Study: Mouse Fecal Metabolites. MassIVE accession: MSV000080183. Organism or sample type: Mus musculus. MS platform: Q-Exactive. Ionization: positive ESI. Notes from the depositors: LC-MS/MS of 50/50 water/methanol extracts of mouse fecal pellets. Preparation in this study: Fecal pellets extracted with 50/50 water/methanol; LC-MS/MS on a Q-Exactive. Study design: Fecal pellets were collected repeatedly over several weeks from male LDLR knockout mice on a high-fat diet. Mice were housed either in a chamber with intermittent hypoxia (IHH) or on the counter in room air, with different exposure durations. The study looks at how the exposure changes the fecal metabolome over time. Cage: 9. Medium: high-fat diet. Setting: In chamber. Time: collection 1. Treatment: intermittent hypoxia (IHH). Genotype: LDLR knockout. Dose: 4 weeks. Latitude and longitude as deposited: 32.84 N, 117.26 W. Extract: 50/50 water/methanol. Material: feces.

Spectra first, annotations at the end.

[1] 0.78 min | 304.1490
msms = [(70.065, 11, "C4H8N+"), (72.081, 17, "C4H10N+"), (84.045, 6, "C4H6NO+"), (84.081, 18, "C5H10N+"), (86.097, 100, "C5H12N+"), (87.100, 8), (88.039, 10, "C3H6NO2+"), (100.076, 8, "C5H10NO+"), (101.071, 16, "C4H9N2O+"), (110.071, 8, "C5H8N3+"), (116.071, 6, "C5H10NO2+"), (127.050, 67, "C5H7N2O2+"), (129.102, 13, "C6H13N2O+"), (132.102, 66, "C6H14NO2+"), (145.061, 22, "C5H9N2O3+"), (145.097, 9, "C6H13N2O2+"), (146.081, 6, "C6H12NO3+"), (157.134, 6, "C8H17N2O+"), (159.113, 7, "C7H15N2O2+"), (173.056, 26, "C6H9N2O4+"), (173.092, 8, "C7H13N2O3+"), (201.123, 6, "C9H17N2O3+")]
[2] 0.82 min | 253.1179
msms = [(60.045, 54, "C2H6NO+"), (69.070, 10, "C5H9+"), (70.065, 23, "C4H8N+"), (72.081, 21, "C4H10N+"), (84.081, 59, "C5H10N+"), (86.096, 21, "C5H12N+"), (110.072, 10), (120.081, 100, "C8H10N+"), (123.057, 10), (129.102, 21, "C6H13N2O+"), (130.087, 15, "C6H12NO2+"), (136.076, 17, "C8H10NO+"), (137.046, 83), (140.035, 84), (148.112, 39), (166.086, 88, "C9H12NO2+ (loss of C3H5NO2)"), (167.092, 10), (175.123, 16), (191.082, 9), (207.116, 23), (209.132, 9), (237.123, 9)]
[3] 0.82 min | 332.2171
msms = [(70.065, 6, "C4H8N+"), (72.081, 29, "C4H10N+"), (74.060, 4, "C3H8NO+"), (84.045, 5, "C4H6NO+"), (84.081, 24, "C5H10N+"), (86.097, 100, "C5H12N+"), (87.100, 6), (102.055, 6, "C4H8NO2+"), (114.066, 10, "C4H8N3O+"), (129.102, 11, "C6H13N2O+"), (130.050, 4, "C5H8NO3+"), (130.086, 9, "C6H12NO2+"), (132.102, 10, "C6H14NO2+"), (157.133, 7, "C8H17N2O+"), (173.092, 7, "C7H13N2O3+"), (175.110, 4), (185.165, 35, "C10H21N2O+"), (186.169, 4), (199.181, 8, "C11H23N2O+"), (201.087, 8, "C8H13N2O4+"), (213.160, 12, "C11H21N2O2+"), (215.139, 5, "C10H19N2O3+")]
[4] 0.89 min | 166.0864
msms = [(69.070, 11, "C5H9+ (loss of C4H3NO2)"), (84.960, 3), (120.081, 100, "C8H10N+ (loss of CH2O2)"), (121.084, 12), (131.049, 3), (140.034, 15), (140.071, 13, "C7H10NO2+ (loss of C2H2)"), (166.086, 4, "precursor")]
[5] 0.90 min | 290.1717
msms = [(60.045, 18, "C2H6NO+"), (70.065, 25, "C4H8N+"), (72.081, 30, "C4H10N+"), (74.060, 22, "C3H8NO+"), (84.045, 11, "C4H6NO+"), (84.081, 42, "C5H10N+"), (86.060, 21, "C4H8NO+"), (86.097, 98, "C5H12N+"), (87.055, 13, "C3H7N2O+"), (113.071, 15, "C5H9N2O+"), (118.086, 12, "C5H12NO2+"), (120.081, 11, "C8H10N+"), (129.102, 14, "C6H13N2O+"), (130.087, 16, "C6H12NO2+"), (131.082, 100, "C5H11N2O2+"), (132.066, 12, "C5H10NO3+"), (132.102, 47, "C6H14NO2+"), (138.055, 11, "C7H8NO2+"), (143.118, 14, "C7H15N2O+"), (152.071, 11, "C8H10NO2+"), (159.077, 65, "C6H11N2O3+"), (246.164, 10)]
[6] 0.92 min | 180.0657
msms = [(70.065, 13), (72.081, 8), (79.054, 7, "C6H7+"), (80.050, 7, "C5H6N+"), (84.081, 21), (86.097, 12), (106.065, 22, "C7H8N+ (loss of C2H2O3)"), (108.044, 100, "C6H6NO+ (loss of C3H4O2)"), (109.048, 8), (111.969, 9), (119.050, 7, "C8H7O+ (loss of CH3NO2)"), (123.044, 11, "C7H7O2+ (loss of C2H3NO)"), (129.102, 8), (134.060, 41, "C8H8NO+ (loss of CH2O2)"), (136.076, 33, "C8H10NO+ (loss of CO2)"), (138.092, 5), (139.039, 9, "C7H7O3+ (loss of C2H3N)"), (147.044, 6), (152.071, 46, "C8H10NO2+ (loss of CO)"), (162.055, 7, "C9H8NO2+ (loss of H2O)"), (165.055, 13), (180.068, 13)]
[7] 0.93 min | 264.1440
msms = [(70.065, 21, "C4H8N+"), (72.081, 11, "C4H10N+"), (84.081, 21, "C5H10N+"), (86.097, 100, "C5H12N+"), (87.101, 9), (102.055, 9, "C4H8NO2+"), (110.071, 7), (116.071, 9, "C5H10NO2+"), (120.081, 21, "C8H10N+"), (122.071, 38), (129.103, 10), (144.048, 10), (150.058, 8), (182.130, 66), (183.134, 8), (200.129, 46, "C10H18NO3+ (loss of CH2O2 + H2O)"), (201.132, 8), (218.139, 10, "C10H20NO4+ (loss of CH2O2)"), (228.123, 28, "C11H18NO4+ (loss of 2 H2O)"), (242.034, 6), (246.134, 40, "C11H20NO5+ (loss of H2O)"), (247.140, 7)]
[8] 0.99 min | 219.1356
msms = [(60.045, 64, "C2H6NO+"), (69.070, 12, "C5H9+"), (70.065, 12, "C4H8N+"), (72.081, 35, "C4H10N+"), (74.060, 28, "C3H8NO+"), (84.045, 13, "C4H6NO+"), (84.081, 38, "C5H10N+"), (86.096, 70, "C5H12N+"), (90.055, 100, "C3H8NO2+"), (114.066, 21), (116.034, 16, "C4H6NO3+"), (120.081, 16, "C8H10N+ (loss of CH9NO4)"), (130.050, 18, "C5H8NO3+ (loss of C4H11NO)"), (132.102, 67, "C6H14NO2+ (loss of C3H5NO2)"), (137.046, 35), (148.061, 19, "C5H10NO4+ (loss of C4H9N)"), (154.123, 37), (172.133, 39), (173.131, 37), (175.089, 14), (184.097, 21, "C9H14NO3+ (loss of H2O + NH3)"), (202.108, 34, "C9H16NO4+ (loss of NH3)")]
[9] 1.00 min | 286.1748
msms = [(70.065, 61, "C4H8N+"), (72.081, 96, "C4H10N+"), (84.045, 10, "C4H6NO+"), (84.081, 100, "C5H10N+"), (86.096, 70, "C5H12N+"), (110.071, 13, "C5H8N3+"), (116.071, 54, "C5H10NO2+"), (127.087, 19, "C6H11N2O+"), (129.102, 29, "C6H13N2O+"), (130.086, 66, "C6H12NO2+"), (141.102, 11, "C7H13N2O+"), (143.118, 70, "C7H15N2O+"), (147.113, 41, "C6H15N2O2+"), (155.081, 14, "C7H11N2O2+"), (171.113, 26, "C8H15N2O2+"), (171.149, 10, "C9H19N2O+"), (173.092, 14, "C7H13N2O3+"), (185.165, 9, "C10H21N2O+"), (205.134, 8, "C12H17N2O+ (loss of CH7NO3)"), (223.148, 9), (251.138, 8, "C13H19N2O3+ (loss of H2O + NH3)"), (269.150, 8, "C13H21N2O4+ (loss of NH3)")]
[10] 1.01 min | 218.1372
msms = [(56.050, 14, "C3H6N+"), (60.045, 57, "C2H6NO+"), (70.065, 13, "C4H8N+"), (72.081, 75, "C4H10N+"), (74.060, 19, "C3H8NO+"), (84.044, 24, "C4H6NO+"), (84.081, 34, "C5H10N+"), (86.096, 63, "C5H12N+"), (90.055, 36, "C3H8NO2+"), (102.055, 21, "C4H8NO2+"), (109.101, 17, "C8H13+"), (114.066, 43), (120.081, 19, "C8H10N+ (loss of C2H10O4)"), (130.050, 46, "C5H8NO3+ (loss of C5H12O)"), (130.086, 16, "C6H12NO2+ (loss of C4H8O2)"), (132.102, 65, "C6H14NO2+ (loss of C4H6O2)"), (148.061, 37, "C5H10NO4+ (loss of C5H10)"), (154.123, 94, "C9H16NO+ (loss of CH2O2 + H2O)"), (172.133, 100, "C9H18NO2+ (loss of CH2O2)"), (173.131, 40), (200.129, 20, "C10H18NO3+ (loss of H2O)"), (218.139, 14, "precursor")]
[11] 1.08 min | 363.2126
msms = [(72.081, 11, "C4H10N+"), (84.081, 6, "C5H10N+"), (86.060, 22, "C4H8NO+"), (86.096, 44, "C5H12N+"), (96.044, 12, "C5H6NO+"), (128.107, 22, "C7H14NO+"), (132.102, 14, "C6H14NO2+"), (150.091, 14, "C9H12NO+"), (164.107, 38, "C10H14NO+"), (166.123, 14, "C10H16NO+"), (182.118, 7, "C10H16NO2+"), (186.112, 9, "C9H16NO3+"), (200.128, 35, "C10H18NO3+"), (201.132, 7), (203.139, 14, "C9H19N2O3+"), (245.149, 29, "C11H21N2O4+"), (263.175, 9, "C15H23N2O2+"), (281.149, 10, "C14H21N2O4+ (loss of C2H10O3)"), (309.180, 100, "C16H25N2O4+ (loss of 3 H2O)"), (310.183, 23), (327.190, 12, "C16H27N2O5+ (loss of 2 H2O)"), (345.202, 8, "C16H29N2O6+ (loss of H2O)")]
[12] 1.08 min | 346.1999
msms = [(60.045, 10, "C2H6NO+"), (70.065, 29, "C4H8N+"), (72.081, 100, "C4H10N+"), (74.060, 19, "C3H8NO+"), (84.044, 14, "C4H6NO+"), (84.081, 26, "C5H10N+"), (86.096, 86, "C5H12N+"), (116.071, 14, "C5H10NO2+"), (118.086, 12, "C5H12NO2+"), (126.055, 11, "C6H8NO2+"), (129.102, 14, "C6H13N2O+"), (130.086, 12, "C6H12NO2+"), (132.102, 16, "C6H14NO2+"), (154.050, 9, "C7H8NO3+"), (171.076, 18, "C7H11N2O3+"), (183.113, 12, "C9H15N2O2+"), (189.087, 33, "C7H13N2O4+"), (199.184, 13), (201.127, 17, "C14H17O+"), (217.082, 26, "C8H13N2O5+"), (217.155, 9, "C10H21N2O3+"), (229.118, 13, "C10H17N2O4+")]
[13] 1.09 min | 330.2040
msms = [(70.065, 63, "C4H8N+"), (72.081, 27, "C4H10N+"), (84.045, 8, "C4H6NO+"), (84.081, 16, "C5H10N+"), (86.096, 100, "C5H12N+"), (102.055, 6, "C4H8NO2+"), (116.071, 22, "C5H10NO2+"), (129.102, 9, "C6H13N2O+"), (132.102, 12, "C6H14NO2+"), (157.134, 9, "C8H17N2O+"), (173.092, 9, "C7H13N2O3+"), (183.149, 9, "C10H19N2O+"), (187.111, 12, "C13H15O+"), (187.144, 7, "C9H19N2O2+"), (199.108, 6, "C9H15N2O3+"), (199.181, 13, "C11H23N2O+"), (201.087, 9, "C8H13N2O4+"), (203.139, 8, "C9H19N2O3+"), (211.144, 8, "C11H19N2O2+"), (215.143, 6), (217.118, 44, "C9H17N2O4+"), (330.208, 10)]
[14] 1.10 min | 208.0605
msms = [(84.081, 4), (119.086, 6), (143.086, 4), (147.081, 10), (149.060, 6, "C9H9O2+ (loss of CHNO2)"), (162.055, 100, "C9H8NO2+ (loss of CH2O2)"), (163.058, 12), (163.075, 4), (190.076, 5), (208.061, 16, "precursor")]
[15] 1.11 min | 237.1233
msms = [(70.065, 4, "C4H8N+"), (72.081, 7, "C4H10N+"), (84.081, 10, "C5H10N+"), (86.096, 9, "C5H12N+"), (114.055, 4), (120.081, 91, "C8H10N+"), (121.084, 9), (129.102, 4, "C6H13N2O+"), (142.050, 6, "C6H8NO3+ (loss of C6H9N)"), (149.060, 3), (166.086, 100, "C9H12NO2+ (loss of C3H5NO)"), (167.090, 12), (190.123, 6), (191.117, 5, "C11H15N2O+ (loss of CH2O2)"), (192.066, 45, "C10H10NO3+ (loss of C2H7N)"), (193.069, 3), (196.145, 4), (221.129, 3), (237.124, 7, "precursor")]
[16] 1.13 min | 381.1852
msms = [(60.045, 43, "C2H6NO+"), (70.065, 46, "C4H8N+"), (72.081, 50, "C4H10N+"), (74.060, 27, "C3H8NO+"), (84.044, 38, "C4H6NO+"), (84.081, 48, "C5H10N+"), (85.028, 25, "C4H5O2+"), (86.096, 100, "C5H12N+"), (102.055, 64, "C4H8NO2+"), (116.071, 25, "C5H10NO2+"), (120.081, 83, "C8H10N+"), (129.102, 22, "C6H13N2O+"), (132.102, 86, "C6H14NO2+"), (136.076, 28, "C8H10NO+"), (166.087, 24, "C9H12NO2+"), (173.128, 76, "C8H17N2O2+"), (197.132, 50), (201.124, 27, "C9H17N2O3+"), (219.137, 96, "C14H19O2+"), (243.133, 62, "C11H19N2O4+"), (261.144, 61, "C11H21N2O5+"), (297.144, 33, "C14H21N2O5+ (loss of CH8O4)")]
[17] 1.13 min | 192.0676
msms = [(56.050, 19, "C3H6N+"), (58.066, 6), (61.011, 10, "C2H5S+"), (70.065, 6), (71.049, 8), (84.081, 28), (86.096, 9), (98.060, 38, "C5H8NO+ (loss of C2H6O2S)"), (104.053, 47, "C4H10NS+ (loss of C3H4O3)"), (120.082, 7), (131.086, 7), (133.032, 21, "C5H9O2S+ (loss of C2H5NO)"), (133.103, 6), (135.044, 17), (144.066, 50, "C6H10NO3+ (loss of CH4S)"), (146.063, 21, "C6H12NOS+ (loss of CH2O2)"), (147.069, 14), (148.076, 17), (148.112, 10), (150.058, 27, "C5H12NO2S+ (loss of C2H2O)"), (164.984, 6), (192.066, 100)]
[18] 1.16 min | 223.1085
msms = [(70.065, 8, "C4H8N+"), (72.081, 8, "C4H10N+"), (84.081, 20, "C5H10N+"), (86.096, 14, "C5H12N+"), (108.044, 7, "C6H6NO+"), (113.964, 7), (120.081, 100, "C8H10N+"), (121.086, 10), (129.103, 8), (136.076, 13, "C8H10NO+ (loss of C3H5NO2)"), (155.975, 11), (161.107, 14, "C10H13N2+ (loss of CH2O3)"), (166.086, 47, "C9H12NO2+ (loss of C2H3NO)"), (177.103, 15, "C10H13N2O+ (loss of CH2O2)"), (177.956, 8), (178.089, 9), (179.000, 15), (184.006, 16), (200.973, 8), (202.016, 22), (207.078, 22, "C10H11N2O3+ (loss of CH4)"), (207.113, 40)]
[19] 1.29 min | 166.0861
msms = [(67.055, 5, "C5H7+ (loss of C4H5NO2)"), (84.081, 7, "C5H10N+ (loss of C4H2O2)"), (84.960, 49), (93.070, 6, "C7H9+ (loss of C2H3NO2)"), (95.060, 8), (102.970, 13), (107.086, 9, "C8H11+ (loss of CHNO2)"), (120.081, 100, "C8H10N+ (loss of CH2O2)"), (120.981, 9), (121.065, 18, "C8H9O+ (loss of CH3NO)"), (121.076, 11), (121.084, 11), (121.101, 6), (123.044, 5, "C7H7O2+ (loss of C2H5N)"), (123.092, 5), (138.055, 9, "C7H8NO2+ (loss of C2H4)"), (140.034, 8), (142.967, 5), (149.071, 13), (150.055, 6, "C8H8NO2+ (loss of CH4)"), (163.028, 15), (166.086, 11, "precursor")]
[20] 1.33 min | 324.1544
msms = [(70.065, 82, "C4H8N+"), (72.081, 42, "C4H10N+"), (74.060, 34, "C3H8NO+"), (84.044, 17, "C4H6NO+"), (84.081, 70, "C5H10N+"), (85.029, 15), (86.060, 33, "C4H8NO+"), (86.096, 67, "C5H12N+"), (110.071, 18, "C5H8N3+"), (113.071, 36, "C5H9N2O+"), (114.068, 13), (116.071, 30, "C5H10NO2+"), (120.081, 100, "C8H10N+"), (129.103, 28, "C6H13N2O+"), (130.086, 22), (131.082, 64, "C5H11N2O2+"), (136.076, 18, "C8H10NO+"), (159.076, 49, "C6H11N2O3+"), (166.086, 79, "C9H12NO2+"), (211.147, 14), (213.124, 14), (324.155, 18, "precursor")]
[21] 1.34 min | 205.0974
msms = [(84.081, 8), (86.096, 4), (91.054, 5), (105.070, 6), (118.065, 9, "C8H8N+ (loss of C3H5NO2)"), (119.086, 14), (129.070, 6), (132.081, 4, "C9H10N+ (loss of C2H3NO2)"), (143.086, 8), (144.081, 12, "C10H10N+ (loss of CH3NO2)"), (146.060, 78, "C9H8NO+ (loss of C2H5NO)"), (147.063, 8), (147.080, 20), (158.154, 5), (159.092, 9, "C10H11N2+ (loss of CH2O2)"), (161.060, 6), (170.060, 5, "C11H8NO+ (loss of H2O + NH3)"), (176.071, 7), (178.050, 9), (188.071, 100, "C11H10NO2+ (loss of NH3)"), (189.074, 16), (189.091, 5)]
[22] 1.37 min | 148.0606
msms = [(56.050, 4, "C3H6N+ (loss of C2H4O4)"), (84.044, 100, "C4H6NO+ (loss of CH2O2 + H2O)"), (84.081, 22), (85.028, 3, "C4H5O2+ (loss of CH5NO2)"), (85.048, 5), (102.055, 33, "C4H8NO2+ (loss of CH2O2)"), (107.049, 3), (121.028, 4), (121.065, 12), (130.050, 28, "C5H8NO3+ (loss of H2O)"), (130.087, 10), (148.061, 7, "precursor")]
[23] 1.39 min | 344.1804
msms = [(70.065, 99, "C4H8N+"), (72.081, 90, "C4H10N+"), (84.044, 9, "C4H6NO+"), (84.081, 25, "C5H10N+"), (86.096, 100, "C5H12N+"), (116.071, 31, "C5H10NO2+"), (129.102, 15, "C6H13N2O+"), (130.086, 7, "C6H12NO2+"), (136.076, 10, "C8H10NO+"), (143.120, 7), (169.134, 9, "C9H17N2O+"), (178.072, 10, "C6H12NO5+"), (185.092, 27, "C8H13N2O3+"), (185.165, 7, "C10H21N2O+"), (199.181, 20, "C11H23N2O+"), (200.143, 7, "C14H18N+"), (201.127, 8, "C14H17O+"), (213.087, 14, "C9H13N2O4+"), (227.176, 7, "C12H23N2O2+"), (229.118, 15, "C10H17N2O4+"), (229.154, 11, "C11H21N2O3+"), (285.098, 10)]
[24] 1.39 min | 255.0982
msms = [(70.065, 42, "C4H8N+"), (72.081, 8, "C4H10N+"), (84.081, 20, "C5H10N+"), (86.096, 13, "C5H12N+"), (110.071, 7), (116.071, 44, "C5H10NO2+"), (120.081, 66, "C8H10N+"), (147.092, 42, "C9H11N2+"), (148.076, 25, "C9H10NO+"), (164.070, 85, "C9H10NO2+ (loss of C2H5NO3)"), (165.074, 10), (165.105, 12), (183.113, 14, "C9H15N2O2+ (loss of C2O3)"), (191.082, 100, "C10H11N2O2+ (loss of CH2O2 + H2O)"), (192.068, 8), (192.087, 13), (209.093, 19, "C10H13N2O3+ (loss of CH2O2)"), (211.108, 10, "C10H15N2O3+ (loss of CO2)"), (237.089, 7), (238.053, 11), (238.107, 9), (255.099, 26, "precursor")]
[25] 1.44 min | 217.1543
msms = [(56.050, 7, "C3H6N+"), (60.045, 5, "C2H6NO+"), (69.070, 5, "C5H9+"), (70.065, 10, "C4H8N+"), (72.081, 100, "C4H10N+"), (73.085, 4), (74.061, 7, "C3H8NO+"), (84.081, 21, "C5H10N+"), (86.096, 29, "C5H12N+"), (102.055, 6, "C4H8NO2+"), (109.101, 5, "C8H13+"), (118.086, 5, "C5H12NO2+ (loss of C5H9NO)"), (120.082, 7), (132.102, 5, "C6H14NO2+ (loss of C4H7NO)"), (145.076, 6), (153.091, 6, "C9H13O2+ (loss of CH8N2O)"), (154.123, 30, "C9H16NO+ (loss of CH5NO2)"), (172.097, 7, "C8H14NO3+ (loss of C2H7N)"), (172.133, 36, "C9H18NO2+ (loss of CH3NO)"), (176.038, 9), (190.053, 6), (200.131, 11)]

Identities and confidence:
1 (304.1490): Likely formula C12H21N3O6 ([M+H]+, ion C12H22N3O6+).
Ranked candidates for C12H21N3O6 [M+H]+: Gly-Asp-Ile, CCC(C)C(NC(=O)C(CC(=O)O)NC(=O)CN)C(=O)O 0.15; Gly-Asp-Leu, CC(C)CC(NC(=O)C(CC(=O)O)NC(=O)CN)C(=O)O 0.07; Asp-Gly-Leu, CC(C)CC(NC(=O)CNC(=O)C(N)CC(=O)O)C(=O)O 0.04; none of these 0.74
2 (253.1179): C12H16N2O4, [M+H]+: Ser-phe or an isomer (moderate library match). NC(CO)C(=O)NC(Cc1ccccc1)C(=O)O
3 (332.2171): Likely formula C15H29N3O5 ([M+H]+, ion C15H30N3O5+).
Ranked candidates for C15H29N3O5 [M+H]+: Leu-Val-Thr, CC(C)CC(N)C(=O)NC(C(=O)NC(C(=O)O)C(C)O)C(C)C 0.09; Ile-Val-Thr, CCC(C)C(N)C(=O)NC(C(=O)NC(C(=O)O)C(C)O)C(C)C 0.03; none of these 0.88
4 (166.0864): The ion is C9H12NO2+. Class: Carboxylic acids and derivatives.
5 (290.1717): Likely formula C12H23N3O5 ([M+H]+, ion C12H24N3O5+). Class: Carboxylic acids and derivatives.
Ranked candidates for C12H23N3O5 [M+H]+: Gly-Thr-Leu, CC(C)CC(NC(=O)C(NC(=O)CN)C(C)O)C(=O)O 0.14; Gly-Thr-Ile, CCC(C)C(NC(=O)C(NC(=O)CN)C(C)O)C(=O)O 0.03; none of these 0.83
6 (180.0657): The ion is C9H10NO3+.
7 (264.1440): Tentative composition C11H22NO6+.
8 (219.1356): Likely formula C9H18N2O4 ([M+H]+, ion C9H19N2O4+). Class: Carboxylic acids and derivatives.
Ranked candidates for C9H18N2O4 [M+H]+: Ser-Ile, CCC(C)C(NC(=O)C(N)CO)C(=O)O 0.08; Serylleucine, CC(C)CC(NC(=O)C(N)CO)C(=O)O 0.05; none of these 0.87
9 (286.1748): Likely formula C13H23N3O4 ([M+H]+, ion C13H24N3O4+). Class: Carboxylic acids and derivatives.
10 (218.1372): The ion is C10H20NO4+.
11 (363.2126): Likely formula C16H30N2O7 ([M+H]+, ion C16H31N2O7+).
12 (346.1999): Likely formula C15H27N3O6 ([M+H]+, ion C15H28N3O6+).
13 (330.2040): Likely formula C15H27N3O5 ([M+H]+, ion C15H28N3O5+).
Ranked candidates for C15H27N3O5 [M+H]+: Ile-Pro-Thr, CCC(C)C(N)C(=O)N1CCCC1C(=O)NC(C(=O)O)C(C)O 0.09; Leu-Pro-Thr, CC(C)CC(N)C(=O)N1CCCC1C(=O)NC(C(=O)O)C(C)O 0.06; none of these 0.85
14 (208.0605): Likely formula C10H9NO4 ([M+H]+, ion C10H10NO4+).
15 (237.1233): The ion is C12H17N2O3+. Class: Carboxylic acids and derivatives.
Ranked candidates for C12H16N2O3 [M+H]+: Ala-phe, CC(N)C(=O)NC(Cc1ccccc1)C(=O)O 0.29; 2-(ethylcarbamoylamino)-3-phenylpropanoic acid, CCNC(=O)NC(Cc1ccccc1)C(=O)O 0.08; beta-Ala-Phe, NCCC(=O)NC(Cc1ccccc1)C(=O)O 0.03; none of these 0.60
16 (381.1852): Likely formula C15H28N2O9 ([M+H]+, ion C15H29N2O9+). Class: Carboxylic acids and derivatives.
17 (192.0676): C7H13NO3S, [M+H]+: N-acetyl-dl-methionine or an isomer (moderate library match). CSCCC(NC(C)=O)C(=O)O Ambiguous: CCCC(=O)NC(CS)C(=O)O fits too. Belongs to Carboxylic acids and derivatives.
18 (223.1085): Glycyl-phenylalanine, NCC(=O)NC(Cc1ccccc1)C(=O)O or a close isomer (C11H14N2O3, [M+H]+). Class: Carboxylic acids and derivatives.
Ranked candidates for C11H14N2O3 [M+H]+: Glycyl-phenylalanine, NCC(=O)NC(Cc1ccccc1)C(=O)O 1.00; none of these 0.00
19 (166.0861): Likely formula C9H11NO2 ([M+H]+, ion C9H12NO2+).
Ranked candidates: Cinnamic acid, O=C(O)C=Cc1ccccc1 as [M+NH4]+ 0.10; 2,3,5,6-tetrahydro-1H-indole-2-carboxylic acid, O=C(O)C1CC2=CCCC=C2N1 as [M+H]+ 0.04; none of these 0.86
20 (324.1544): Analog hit: Glu-Val-Phe | CC(C)C(NC(=O)C(N)CCC(=O)O)C(=O)NC(Cc1ccccc1)C(=O)O | [M+H]+ | delta -70.0419 | -C4H6O. 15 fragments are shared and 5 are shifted. So [M+H]+ of C15H21N3O5. The scaffold is a hypothesis.
21 (205.0974): Tentative: Tryptophan (C11H12N2O2, [M+H]+), NC(Cc1c[nH]c2ccccc12)C(=O)O, or a close isomer. Could also be O=C(O)CNCc1c[nH]c2ccccc12. (Organoheterocyclic compounds > Indoles and derivatives)
22 (148.0606): Formula C5H9NO4, ion [M+H]+. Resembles glutamic acid (OC(=O)CCC(N)C(=O)O) but not peak for peak; possibly an isomer.
23 (344.1804): Likely formula C15H25N3O6 ([M+H]+, ion C15H26N3O6+).
24 (255.0982): The ion is C11H15N2O5+.
25 (217.1543): Likely formula C10H20N2O3 ([M+H]+, ion C10H21N2O3+).
